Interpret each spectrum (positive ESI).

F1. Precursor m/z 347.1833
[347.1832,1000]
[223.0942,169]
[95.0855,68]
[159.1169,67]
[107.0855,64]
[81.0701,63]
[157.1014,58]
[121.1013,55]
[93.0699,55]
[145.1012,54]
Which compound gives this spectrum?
Ion formula C18H28NaO5+; adduct and structure open. Another ion of the same compound would help confirm this. Estimated probability 0.98. Observed at 4.9 min.
Assigned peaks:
- 81.0701 C6H9+
- 93.0699 C7H9+
- 95.0855 C7H11+
- 107.0855 C8H11+
- 157.1014 C12H13+ loss of C6H15NaO5
- 223.0942 C10H16NaO4+ loss of C8H12O
- 347.1832 C18H28NaO5+ (precursor)

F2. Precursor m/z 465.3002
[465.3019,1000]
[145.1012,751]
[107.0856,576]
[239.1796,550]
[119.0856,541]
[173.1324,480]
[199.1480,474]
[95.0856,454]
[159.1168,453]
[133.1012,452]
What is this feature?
Ion formula C30H41O4+; adduct and structure open. Estimated probability 0.98. Observed at 4.9 min.
Assigned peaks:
- 95.0856 C7H11+
- 107.0856 C8H11+
- 119.0856 C9H11+
- 199.1480 C15H19+
- 239.1796 C18H23+
- 465.3019 C30H41O4+ (precursor)

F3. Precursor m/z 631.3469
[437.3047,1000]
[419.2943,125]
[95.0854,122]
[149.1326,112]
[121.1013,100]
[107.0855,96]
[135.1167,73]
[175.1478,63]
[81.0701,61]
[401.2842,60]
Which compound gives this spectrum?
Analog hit: Monoglucuronylglycyrrhetinic acid | CC1(C(=O)O)CCC2(C)CCC3(C)C(=CC(=O)C4C5(C)CCC(OC6OC(C(=O)O)C(O)C(O)C6O)C(C)(C)C5CCC43C)C2C1 | [M+H]+ | delta -16.0313 | -CH4. That gives C35H50O10 ([M+H]+). The scaffold is a hypothesis. Observed at 5.0 min.
Assigned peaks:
- 81.0701 C6H9+
- 95.0854 C7H11+
- 107.0855 C8H11+
- 149.1326 C11H17+
- 175.1478 C13H19+
- 419.2943 C29H39O2+
- 437.3047 C29H41O3+ loss of C6H10O7

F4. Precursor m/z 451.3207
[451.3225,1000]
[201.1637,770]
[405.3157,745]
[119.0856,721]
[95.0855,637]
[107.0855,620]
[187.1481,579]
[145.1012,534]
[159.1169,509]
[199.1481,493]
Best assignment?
Ion formula C30H43O3+; adduct and structure open. Likely class: Prenol lipids. Estimated probability 1.00. Observed at 5.1 min.
Assigned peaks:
- 95.0855 C7H11+
- 107.0855 C8H11+
- 119.0856 C9H11+
- 187.1481 C14H19+
- 199.1481 C15H19+
- 201.1637 C15H21+
- 405.3157 C29H41O+ loss of CH2O2
- 451.3225 C30H43O3+ (precursor)

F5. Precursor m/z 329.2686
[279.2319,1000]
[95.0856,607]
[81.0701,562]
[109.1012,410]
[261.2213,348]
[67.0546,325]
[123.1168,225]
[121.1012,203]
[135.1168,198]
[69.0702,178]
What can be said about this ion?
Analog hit: FA 18:1;O methyl ester | [M+H-H2O]+ | delta +34.0055 | +H2O2. Ion formula C19H37O4+. Most simply two hydroxyls across a double bond, position undetermined. The link is tentative. Observed at 5.1 min.
Assigned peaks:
- 67.0546 C5H7+
- 69.0702 C5H9+
- 81.0701 C6H9+
- 95.0856 C7H11+
- 109.1012 C8H13+
- 123.1168 C9H15+
- 279.2319 C18H31O2+ loss of CH6O2

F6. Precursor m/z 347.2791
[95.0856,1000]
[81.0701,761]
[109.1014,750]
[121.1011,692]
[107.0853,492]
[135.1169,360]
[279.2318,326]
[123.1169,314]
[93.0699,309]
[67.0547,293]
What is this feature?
Ion C19H39O5+, likely [M+H]+ of C19H38O5; structure open. Likely class: Fatty Acyls. Estimated probability 0.94. Observed at 5.1 min.
Assigned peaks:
- 67.0547 C5H7+
- 81.0701 C6H9+
- 93.0699 C7H9+
- 95.0856 C7H11+
- 107.0853 C8H11+
- 109.1014 C8H13+
- 123.1169 C9H15+
- 279.2318 C18H31O2+ loss of CH8O3
Candidates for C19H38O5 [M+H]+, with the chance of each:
- methyl 9,10,18-trihydroxyoctadecanoate, COC(=O)CCCCCCCC(O)C(O)CCCCCCCCO: 4%
- 9,18-dihydroxy-10-methoxyoctadecanoic acid, COC(CCCCCCCCO)C(O)CCCCCCCC(=O)O: 4%
- 10,18-dihydroxy-9-methoxyoctadecanoic acid, COC(CCCCCCCC(=O)O)C(O)CCCCCCCCO: 4%
- not listed: 88%

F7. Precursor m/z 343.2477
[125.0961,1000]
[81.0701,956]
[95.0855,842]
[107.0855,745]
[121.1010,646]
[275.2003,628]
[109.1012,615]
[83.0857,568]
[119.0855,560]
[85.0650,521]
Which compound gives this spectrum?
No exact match. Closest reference: FA 18:2;O ([M+H]+ 297.2424), shifted by +46.0055 (+CH2O2). That gives C19H34O5 ([M+H]+). The formula is firmer than the structure. Observed at 5.2 min.
Assigned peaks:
- 81.0701 C6H9+
- 83.0857 C6H11+
- 85.0650 C5H9O+
- 95.0855 C7H11+
- 107.0855 C8H11+
- 109.1012 C8H13+
- 119.0855 C9H11+
- 125.0961 C8H13O+

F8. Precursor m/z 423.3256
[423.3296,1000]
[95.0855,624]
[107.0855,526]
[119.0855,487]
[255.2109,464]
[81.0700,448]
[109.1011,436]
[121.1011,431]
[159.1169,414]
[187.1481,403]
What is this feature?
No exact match. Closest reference: enoxolone, CC1(C(=O)O)CCC2(C)CCC3(C)C(=CC(=O)C4C5(C)CCC(O)C(C)(C)C5CCC43C)C2C1 ([M+H-H2O]+ 453.3363), shifted by -30.0106 (-CH2O). Ion formula C29H43O2+. The link is tentative. Observed at 5.2 min.
Assigned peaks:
- 81.0700 C6H9+
- 95.0855 C7H11+
- 107.0855 C8H11+
- 109.1011 C8H13+
- 119.0855 C9H11+
- 187.1481 C14H19+
- 255.2109 C19H27+ loss of C10H16O2
- 423.3296 C29H43O2+ (precursor)

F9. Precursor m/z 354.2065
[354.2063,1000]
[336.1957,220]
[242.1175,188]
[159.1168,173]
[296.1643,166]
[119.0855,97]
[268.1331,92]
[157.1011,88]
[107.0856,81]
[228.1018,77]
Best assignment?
Ion formula C22H28NO3+; adduct and structure open. Estimated probability 0.97. Observed at 5.2 min.
Assigned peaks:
- 107.0856 C8H11+
- 119.0855 C9H11+
- 157.1011 C12H13+ loss of C10H15NO3
- 228.1018 C14H14NO2+ loss of C8H14O
- 242.1175 C15H16NO2+ loss of C7H12O
- 268.1331 C17H18NO2+ loss of C5H10O
- 296.1643 C19H22NO2+ loss of C3H6O
- 336.1957 C22H26NO2+ loss of H2O
- 354.2063 C22H28NO3+ (precursor)

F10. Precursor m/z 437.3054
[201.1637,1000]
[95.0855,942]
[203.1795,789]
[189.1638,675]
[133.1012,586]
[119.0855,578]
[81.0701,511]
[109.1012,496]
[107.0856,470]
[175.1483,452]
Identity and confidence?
Ion formula C29H41O3+; adduct and structure open. Estimated probability 1.00. Observed at 5.2 min.
Assigned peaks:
- 81.0701 C6H9+
- 95.0855 C7H11+
- 107.0856 C8H11+
- 109.1012 C8H13+
- 119.0855 C9H11+
- 175.1483 C13H19+
- 189.1638 C14H21+
- 201.1637 C15H21+
- 203.1795 C15H23+

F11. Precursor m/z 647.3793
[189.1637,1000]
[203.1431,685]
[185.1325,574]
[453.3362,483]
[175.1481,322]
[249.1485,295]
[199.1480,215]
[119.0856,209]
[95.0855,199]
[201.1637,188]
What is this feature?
Ion formula C36H55O10+; adduct and structure open. Estimated probability 0.99. Observed at 5.2 min.
Assigned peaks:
- 95.0855 C7H11+
- 119.0856 C9H11+
- 175.1481 C13H19+
- 185.1325 C14H17+
- 189.1637 C14H21+
- 199.1480 C15H19+
- 201.1637 C15H21+
- 203.1431 C14H19O+
- 249.1485 C15H21O3+
- 453.3362 C30H45O3+ loss of C6H10O7

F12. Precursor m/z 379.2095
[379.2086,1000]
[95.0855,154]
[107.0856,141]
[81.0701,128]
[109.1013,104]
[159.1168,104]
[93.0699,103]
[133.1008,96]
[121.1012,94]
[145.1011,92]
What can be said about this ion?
Ion C19H32NaO6+, likely [M+Na]+ of C19H32O6; structure open. Estimated probability 0.93. Observed at 5.3 min.
Assigned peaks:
- 81.0701 C6H9+
- 93.0699 C7H9+
- 95.0855 C7H11+
- 107.0856 C8H11+
- 109.1013 C8H13+
- 379.2086 C19H32NaO6+ (precursor)
Candidates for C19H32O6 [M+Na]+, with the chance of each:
- CCCCCC(C=CC1C2CC(OO2)C1CCCCC(=O)OC)OO: 20%
- CCC=CCC(OO)C1CC(C=CCCCCCCC(=O)OC)OO1: 4%
- CCC1C2CC(OO2)C1C=CC(CCCCCCCC(=O)OC)OO: 3%
- not listed: 73%

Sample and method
Source given for the study: environmental samples
Acquired on: Q Exactive
This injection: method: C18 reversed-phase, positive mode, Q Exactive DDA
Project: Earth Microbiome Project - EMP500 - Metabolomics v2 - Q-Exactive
